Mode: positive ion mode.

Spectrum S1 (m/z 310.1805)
peak(196.1113, 0.106) = C14H14N+; peak(250.1600, 0.940) = C18H20N+ loss of C2H4O2; peak(251.1625, 0.249); peak(310.1801, 1.000) = precursor
Best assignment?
Composition C20H24NO2+; not identified further. RT 2.9 min.

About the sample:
Sample origin: Cyanobacteria
Mass spectrometer: maXis
Project: Cyanobacteria Plate 32 33 34
Repository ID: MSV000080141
